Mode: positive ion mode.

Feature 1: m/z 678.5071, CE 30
# high
184.0732 [C5H15NO4P+]
# low
84.0229	84.0809 [C5H10N+]	120.0572	123.1169 [C9H15+]	202.1075 [C9H16NO4+]	216.1232 [C10H18NO4+]	279.1703	366.7722	666.7685
What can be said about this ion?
Lipid PC 28:0 (C36H72NO8P, [M+H]+); chains and positions are not fixed. (p = 0.93). Eluted at 7.7 min.

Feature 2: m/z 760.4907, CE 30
# high
619.4715 [C41H63O4+]
# mid
81.0696 [C6H9+]	93.0696 [C7H9+]	95.0853 [C7H11+]	107.0851 [C8H11+]	121.1008 [C9H13+]	131.0850 [C10H11+]	184.0732 [C5H15NO4P+]	335.2582 [C21H35O3+]	359.2588
What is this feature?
The ion is C43H71NO8P+. Likely class: Glycerophospholipids. (p = 1.00). Eluted at 7.6 min.

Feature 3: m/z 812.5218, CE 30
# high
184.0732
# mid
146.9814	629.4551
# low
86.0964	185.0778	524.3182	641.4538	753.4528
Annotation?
No annotation. Eluted at 7.1 min.

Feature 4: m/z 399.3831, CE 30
# high
57.0699 [C4H9+]	83.0853 [C6H11+]	97.1009 [C7H13+]
# mid
69.0696 [C5H9+]	71.0855 [C5H11+]	81.0697 [C6H9+]	85.1011 [C6H13+]	95.0856 [C7H11+]	109.1011 [C8H13+]	111.1165 [C8H15+]
What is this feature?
C25H51O3+; most likely C25H50O3 as [M+H]+. No structure assigned. (p = 0.96). Eluted at 7.4 min.

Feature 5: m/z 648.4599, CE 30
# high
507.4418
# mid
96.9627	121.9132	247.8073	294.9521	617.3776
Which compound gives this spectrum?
Level 3: PE 29:1 | C34H66NO8P | [M+H]+. Sum composition; the individual chains are not resolved. Eluted at 8.3 min.

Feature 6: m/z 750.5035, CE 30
# high
146.9816 [C2H5NaO4P+]	567.4376
# mid
86.0965 [C5H12N+]	545.4594 [C38H59NO+•]	691.4321	750.5035 [C40H74NNaO8P+ (precursor)]
# low
102.9566	120.1014 [C5H14NO2+]	158.1327	270.9316
Identity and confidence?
C40H74NNaO8P+; most likely C40H74NO8P as [M+Na]+. No structure assigned. Likely class: Glycerophospholipids. (p = 0.92). Eluted at 7.9 min.

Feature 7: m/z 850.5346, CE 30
# high
146.9816 [C2H5NaO4P+]	667.4692
# mid
791.4612 [C45H69NaO8P+]
# low
361.2730	487.2213	645.4875 [C43H65O4+]	668.4720	850.5341 [C48H78NNaO8P+ (precursor)]
Which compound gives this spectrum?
C48H78NNaO8P+; most likely C48H78NO8P as [M+Na]+. No structure assigned. Likely class: Glycerophospholipids. (p = 0.96). Eluted at 7.3 min.

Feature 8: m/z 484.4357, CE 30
# high
340.3204 [C21H42NO2+]	484.4341 [C29H58NO4+ (precursor)]
# low
73.0287 [C3H5O2+]	84.0215	118.0779	283.2644
Annotation?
The ion is C29H58NO4+. Likely class: Fatty Acyls. (p = 0.92). Eluted at 7.3 min.

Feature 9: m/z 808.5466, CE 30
# high
184.0732
# low
86.0966 [C5H12N+]	625.4860	749.4808	808.5442 [C43H80NNaO9P+ (precursor)]
What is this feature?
The ion is C43H80NNaO9P+. Likely class: Glycerophospholipids. This ion alone may not settle the call. (p = 0.94). Eluted at 6.8 min.

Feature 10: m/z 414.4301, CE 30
# high
81.0697 [C6H9+]	83.0854 [C6H11+]	95.0854 [C7H11+]	97.1010 [C7H13+]	109.1007 [C8H13+]	123.1172 [C9H15+]	361.3836
# mid
69.0696 [C5H9+]	111.1168 [C8H15+]	119.0853
Which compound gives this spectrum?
The ion is C26H56NO2+. (p = 0.98). Eluted at 7.3 min.

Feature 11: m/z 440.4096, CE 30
# high
340.3207 [C21H42NO2+]	440.4095 [C27H54NO3+ (precursor)]
# mid
283.2631 [C18H35O2+]
# low
62.0599 [C2H8NO+]	85.0648 [C5H9O+]	102.0913	123.1166	300.2887 [C18H38NO2+]
Identity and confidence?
C27H54NO3+; most likely C27H53NO3 as [M+H]+. No structure assigned. Likely class: Fatty Acyls. (p = 0.97). Eluted at 7.0 min.
Ranked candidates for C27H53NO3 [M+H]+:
  CCCCCCCCCCCCCCCC(=O)OCCN1C(C)(C)CC(O)CC1(C)C (in silico): 0.20
  something else: 0.80

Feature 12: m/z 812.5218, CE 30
# high
170.0575 [C4H13NO4P+]	184.0732 [C5H15NO4P+]	359.2579 [C23H35O3+]	643.4718 [C43H63O4+]
# mid
91.0541 [C7H7+]	93.0697 [C7H9+]	95.0852 [C7H11+]	117.0697 [C9H9+]	119.0852 [C9H11+]	131.0853 [C10H11+]
Best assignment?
The ion is C47H75NO8P+. Likely class: Glycerophospholipids. (p = 1.00). Eluted at 6.9 min.

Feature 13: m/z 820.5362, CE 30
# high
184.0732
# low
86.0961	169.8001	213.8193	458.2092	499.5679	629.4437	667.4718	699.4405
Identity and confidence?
Not annotated. Eluted at 7.2 min.

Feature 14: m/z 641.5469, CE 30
# high
115.0863 [C5H11N2O+]
# mid
365.3165 [C22H41N2O2+]	641.5453 [C37H73N2O6+ (precursor)]
# low
70.0652 [C4H8N+]	115.9311	116.0703 [C5H10NO2+]	323.3073	339.1799 [C18H27O6+]	366.3019	383.3282
Best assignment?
C37H73N2O6+; most likely C37H72N2O6 as [M+H]+. No structure assigned. Likely class: Carboxylic acids and derivatives. (p = 0.91). Eluted at 8.2 min.
Ranked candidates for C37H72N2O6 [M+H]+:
  CC(C)CCCCCCCCCCCC(CC(=O)NC(CCCN)C(=O)O)OC(=O)CC(O)CCCCCCCCCC(C)C (in silico): 0.12
  CC(C)CCCCCCCCCCCC(O)CC(=O)NC(CCCN)C(=O)OC(CCCCCCCCCC(C)C)CC(=O)O (in silico): 0.04
  something else: 0.84

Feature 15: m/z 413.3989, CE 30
# high
83.0854 [C6H11+]	97.1010 [C7H13+]	111.1166 [C8H15+]
# mid
57.0698 [C4H9+]	69.0697 [C5H9+]	71.0854 [C5H11+]	85.1010 [C6H13+]	125.1323 [C9H17+]
# low
55.0542 [C4H7+]	61.0283 [C2H5O2+]
Which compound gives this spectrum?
C26H53O3+; most likely C26H52O3 as [M+H]+. No structure assigned. (p = 0.98). Eluted at 8.3 min.

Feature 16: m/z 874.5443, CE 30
# high
184.0736	313.2726 [C19H37O3+]	597.4880 [C39H65O4+]
# mid
93.9451	95.0857 [C7H11+]	115.9224	282.9545	290.3353	360.0726	450.6944
Identity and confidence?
[M+NH4]+ of PI 36:5, C45H77O13P (rule-based lipid annotation). Eluted at 7.4 min.

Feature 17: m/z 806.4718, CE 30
# high
184.0732
# mid
185.0767	186.0777
# low
86.0963 [C5H12N+]	124.9996	187.0809
What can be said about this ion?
The ion is C45H70NNaO8P+. Likely class: Glycerophospholipids. This ion alone may not settle the call. (p = 0.96). Eluted at 7.0 min.

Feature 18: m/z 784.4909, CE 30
# high
359.2577 [C23H35O3+]	643.4717 [C43H63O4+]
# mid
91.0540 [C7H7+]	93.0697 [C7H9+]	95.0853 [C7H11+]	105.0698 [C8H9+]	117.0696 [C9H9+]	119.0852 [C9H11+]	131.0853 [C10H11+]	145.1010 [C11H13+]
Annotation?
The ion is C45H71NO8P+. Likely class: Glycerophospholipids. (p = 0.99). Eluted at 7.0 min.

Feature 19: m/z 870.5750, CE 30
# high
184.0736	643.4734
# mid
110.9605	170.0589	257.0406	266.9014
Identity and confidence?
No annotation. Eluted at 6.9 min.

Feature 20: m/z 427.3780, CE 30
# high
97.1012 [C7H13+]	111.1169 [C8H15+]
# mid
320.2882	371.2032
Which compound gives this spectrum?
The ion is C26H51O4+. Likely class: Fatty Acyls. (p = 0.93). Eluted at 7.2 min.
Ranked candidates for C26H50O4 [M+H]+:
  2-(acetyloxy)tetracosanoic acid, CCCCCCCCCCCCCCCCCCCCCCC(OC(C)=O)C(=O)O: 0.17
  CCCCC(C)=CCCC(C)CCC(=O)OCCCCCCCCCC(O)C(C)O: 0.05
  2-acetyloxy-22-methyltricosanoic acid, CC(=O)OC(CCCCCCCCCCCCCCCCCCCC(C)C)C(=O)O: 0.05
  something else: 0.73

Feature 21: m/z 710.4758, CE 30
# high
285.2418 [C17H33O3+]	569.4560 [C37H61O4+]
# low
81.0698 [C6H9+]	91.0541 [C7H7+]	95.0855 [C7H11+]	109.1011 [C8H13+]	119.0854 [C9H11+]	131.0858 [C10H11+]	145.1016 [C11H13+]	211.2064
Which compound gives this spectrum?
Fragments are those of a phosphatidylethanolamine. Mass fits PE 34:5, C39H68NO8P, as [M+H]+. Eluted at 7.9 min.

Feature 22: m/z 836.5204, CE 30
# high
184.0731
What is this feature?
The ion is C47H76NNaO8P+. Likely class: Glycerophospholipids. This ion alone may not settle the call. (p = 0.97). Eluted at 7.6 min.

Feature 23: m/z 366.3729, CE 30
# high
284.2945 [C18H38NO+]	366.3735 [C24H48NO+ (precursor)]
# low
69.9947	101.1136	351.4161
What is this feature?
The ion is C24H48NO+. (p = 0.91). Eluted at 7.5 min.

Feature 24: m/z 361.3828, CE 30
# high
81.0697 [C6H9+]	95.0852 [C7H11+]	109.1011 [C8H13+]
# mid
69.0698 [C5H9+]	83.0857 [C6H11+]	97.1012 [C7H13+]	111.1169 [C8H15+]	123.1167 [C9H15+]	137.1329 [C10H17+]	361.3831 [C26H49+ (precursor)]
Which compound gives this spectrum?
The ion is C26H49+. (p = 0.92). Eluted at 7.3 min.

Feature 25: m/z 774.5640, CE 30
# high
184.0730 [C5H15NO4P+]
# mid
591.4392
# low
86.0964 [C5H12N+]	146.9814	715.4340	774.5528
Identity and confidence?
C42H81NO9P+; most likely C42H80NO9P as [M+H]+. No structure assigned. Likely class: Glycerophospholipids. (p = 0.91). Eluted at 7.2 min.

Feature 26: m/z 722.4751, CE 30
# high
297.2429 [C18H33O3+]	581.4550 [C38H61O4+]
# mid
109.1011 [C8H13+]
# low
79.0541 [C6H7+]	95.0852 [C7H11+]	107.0854 [C8H11+]	133.1010 [C10H13+]	184.0733 [C5H15NO4P+]	374.7484	582.4567
Best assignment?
The ion is C40H69NO8P+. Likely class: Glycerophospholipids. (p = 1.00). Eluted at 7.6 min.

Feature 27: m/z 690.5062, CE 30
# high
184.0731 [C5H15NO4P+]
What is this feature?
The ion is C37H73NO8P+. Likely class: Glycerophospholipids. (p = 0.99). Eluted at 7.4 min.

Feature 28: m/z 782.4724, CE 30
# high
184.0730
# mid
185.0766	186.0774
# low
86.0964 [C5H12N+]	120.9662	164.0098	187.0814	641.4601
What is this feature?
The ion is C43H70NNaO8P+. Likely class: Glycerophospholipids. This ion alone may not settle the call. (p = 0.98). Eluted at 7.5 min.

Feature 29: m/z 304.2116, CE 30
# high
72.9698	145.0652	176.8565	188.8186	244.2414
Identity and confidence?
No annotation. Eluted at 7.3 min.

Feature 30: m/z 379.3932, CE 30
# high
81.0697 [C6H9+]	83.0854 [C6H11+]	95.0853 [C7H11+]	97.1010 [C7H13+]	109.1009 [C8H13+]	123.1165 [C9H15+]
# mid
57.0698 [C4H9+]	69.0698 [C5H9+]	71.0854 [C5H11+]	111.1165 [C8H15+]
Identity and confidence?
The ion is C26H51O+. (p = 0.98). Eluted at 7.4 min.

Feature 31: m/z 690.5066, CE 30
# high
184.0732 [C5H15NO4P+]
Annotation?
The ion is C37H73NO8P+. Likely class: Glycerophospholipids. (p = 0.99). Eluted at 7.8 min.

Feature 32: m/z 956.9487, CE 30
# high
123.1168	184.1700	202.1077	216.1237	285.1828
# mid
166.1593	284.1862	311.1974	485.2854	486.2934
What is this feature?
Unknown. Eluted at 7.1 min.

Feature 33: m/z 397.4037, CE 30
# high
81.0697 [C6H9+]	83.0854 [C6H11+]	95.0853 [C7H11+]	97.1009 [C7H13+]	109.1009 [C8H13+]
# mid
57.0698 [C4H9+]	69.0697 [C5H9+]	71.0854 [C5H11+]	111.1166 [C8H15+]	123.1165 [C9H15+]
Identity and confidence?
The ion is C26H53O2+. Likely class: Fatty Acyls. (p = 1.00). Eluted at 7.4 min.

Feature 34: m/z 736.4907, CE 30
# high
595.4733
# mid
81.0699 [C6H9+]	93.0696 [C7H9+]	109.1008 [C8H13+]
# low
119.0857 [C9H11+]	123.1158 [C9H15+]	233.2492	464.0522
What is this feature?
PE 36:6, C41H70NO8P, [M+H]+; phosphatidylethanolamine by its class-specific fragments. Sum composition; the individual chains are not resolved. Eluted at 7.7 min.

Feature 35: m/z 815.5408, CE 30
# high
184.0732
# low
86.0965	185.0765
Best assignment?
No annotation. Eluted at 7.0 min.

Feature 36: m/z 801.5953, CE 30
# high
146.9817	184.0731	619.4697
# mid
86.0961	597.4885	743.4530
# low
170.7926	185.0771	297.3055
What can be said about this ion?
Unassigned. Eluted at 8.3 min.

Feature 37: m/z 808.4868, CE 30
# high
184.0732
# mid
185.0766	186.0776	667.4694
# low
86.0964 [C5H12N+]	120.9664	164.0082 [C2H8NNaO4P+]	187.0810	765.4538
What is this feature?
The ion is C45H72NNaO8P+. Likely class: Glycerophospholipids. This ion alone may not settle the call. (p = 0.93). Eluted at 7.8 min.

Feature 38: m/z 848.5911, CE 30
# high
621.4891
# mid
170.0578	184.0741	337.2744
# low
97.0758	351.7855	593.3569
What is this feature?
Unassigned. Eluted at 8.3 min.

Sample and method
Species: Caenorhabditis elegans
Acquired on: Thermo Orbitrap ID-X Tribrid
This injection: medium: NGM plates with OP50, 51 mM NaCl; material: whole worms (day 1 adults); genotype: wild type; time: day 1 adult; method: positive mode lipidomics, C18; sample source: C.Elegans tissue
Data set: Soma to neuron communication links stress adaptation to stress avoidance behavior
